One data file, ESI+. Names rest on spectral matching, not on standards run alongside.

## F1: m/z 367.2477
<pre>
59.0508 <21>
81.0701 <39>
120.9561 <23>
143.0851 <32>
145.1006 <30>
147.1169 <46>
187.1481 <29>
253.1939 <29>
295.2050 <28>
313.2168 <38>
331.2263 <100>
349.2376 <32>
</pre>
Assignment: The ion is C21H35O5+. (p = 1.00). It comes off at 3.6 min.
Assigned peaks: 81.0701 = C6H9+ | 143.0851 = C11H11+ | 145.1006 = C11H13+ | 147.1169 = C11H15+ | 187.1481 = C14H19+ | 253.1939 = C19H25+ | 295.2050 = C21H27O+ loss of H8O4 | 313.2168 = C21H29O2+ loss of 3 H2O | 331.2263 = C21H31O3+ loss of 2 H2O | 349.2376 = C21H33O4+ loss of H2O

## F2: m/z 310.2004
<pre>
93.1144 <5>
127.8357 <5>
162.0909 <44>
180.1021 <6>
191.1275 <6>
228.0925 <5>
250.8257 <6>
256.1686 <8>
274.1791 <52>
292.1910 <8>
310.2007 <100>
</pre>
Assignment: Best ion formula, uncertain: C17H28NO4+. (p = 0.67). It comes off at 5.0 min.
Assigned peaks: 162.0909 = C10H12NO+ | 180.1021 = C10H14NO2+ | 191.1275 = C9H19O4+ | 256.1686 = C17H22NO+ loss of 3 H2O | 274.1791 = C17H24NO2+ loss of 2 H2O | 292.1910 = C17H26NO3+ loss of H2O | 310.2007 = precursor

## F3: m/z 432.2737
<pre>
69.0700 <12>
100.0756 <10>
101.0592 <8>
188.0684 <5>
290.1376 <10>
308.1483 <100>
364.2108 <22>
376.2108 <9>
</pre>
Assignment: Best ion formula, uncertain: C25H38NO5+. (p = 0.50). It comes off at 6.0 min.
Assigned peaks: 69.0700 = C5H9+ | 100.0756 = C5H10NO+ | 101.0592 = C5H9O2+ | 290.1376 = C16H20NO4+ | 308.1483 = C16H22NO5+ | 364.2108 = C20H30NO5+ loss of C5H8 | 376.2108 = C21H30NO5+ loss of C4H8

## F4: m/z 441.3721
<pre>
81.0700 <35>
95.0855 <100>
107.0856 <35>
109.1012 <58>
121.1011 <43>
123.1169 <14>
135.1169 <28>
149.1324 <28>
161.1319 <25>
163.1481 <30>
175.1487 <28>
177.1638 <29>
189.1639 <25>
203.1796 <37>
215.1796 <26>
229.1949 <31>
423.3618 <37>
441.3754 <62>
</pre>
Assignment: Formula C30H48O2, ion [M+H]+. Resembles Soyaspongenol C (CC1(C)C=CC2(C)CCC3(C)C(=CCC4C5(C)CCC(O)C(C)(CO)C5CCC43C)C2C1) but not peak for peak; possibly an isomer. It comes off at 7.1 min.
Assigned peaks: 81.0700 = C6H9+ | 95.0855 = C7H11+ | 107.0856 = C8H11+ | 109.1012 = C8H13+ | 121.1011 = C9H13+ | 123.1169 = C9H15+ | 135.1169 = C10H15+ | 149.1324 = C11H17+ | 161.1319 = C12H17+ | 163.1481 = C12H19+ | 175.1487 = C13H19+ | 177.1638 = C13H21+ | 189.1639 = C14H21+ | 203.1796 = C15H23+ | 215.1796 = C16H23+ | 229.1949 = C17H25+ | 423.3618 = C30H47O+ loss of H2O | 441.3754 = precursor

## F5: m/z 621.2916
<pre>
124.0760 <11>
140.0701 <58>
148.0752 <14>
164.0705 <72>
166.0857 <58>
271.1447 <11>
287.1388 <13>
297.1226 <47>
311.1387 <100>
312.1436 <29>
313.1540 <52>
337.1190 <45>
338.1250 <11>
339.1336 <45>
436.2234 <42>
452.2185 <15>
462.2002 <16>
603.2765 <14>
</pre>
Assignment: Likely formula C33H40N4O8 ([M+H]+, ion C33H41N4O8+). Class: Tetrapyrroles and derivatives. (p = 0.95). It comes off at 3.7 min.
Assigned peaks: 124.0760 = C7H10NO+ | 140.0701 = C7H10NO2+ | 148.0752 = C9H10NO+ | 164.0705 = C9H10NO2+ | 166.0857 = C9H12NO2+ | 271.1447 = C16H19N2O2+ | 287.1388 = C16H19N2O3+ | 297.1226 = C17H17N2O3+ | 311.1387 = C18H19N2O3+ | 313.1540 = C18H21N2O3+ | 337.1190 = C19H17N2O4+ | 339.1336 = C19H19N2O4+ | 436.2234 = C25H30N3O4+ | 452.2185 = C25H30N3O5+

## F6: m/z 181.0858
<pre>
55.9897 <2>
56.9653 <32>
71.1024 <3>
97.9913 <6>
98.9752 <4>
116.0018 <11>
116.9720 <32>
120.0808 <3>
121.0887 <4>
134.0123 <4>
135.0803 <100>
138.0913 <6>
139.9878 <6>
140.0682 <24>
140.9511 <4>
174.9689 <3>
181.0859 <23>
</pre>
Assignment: Likely formula C10H12O3 ([M+H]+, ion C10H13O3+). (p = 0.93). It comes off at 3.8 min.
Assigned peaks: 135.0803 = C9H11O+ loss of CH2O2 | 181.0859 = precursor

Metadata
Sample origin: Rattus
Instrument: Q Exactive
Preparation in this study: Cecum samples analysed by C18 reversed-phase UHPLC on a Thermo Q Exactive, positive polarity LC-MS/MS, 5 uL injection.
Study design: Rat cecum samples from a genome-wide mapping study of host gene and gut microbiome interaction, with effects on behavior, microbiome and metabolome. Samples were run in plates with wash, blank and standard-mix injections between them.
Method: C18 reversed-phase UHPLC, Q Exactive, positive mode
Material: cecum
Dataset: SEED - Rat Cecum
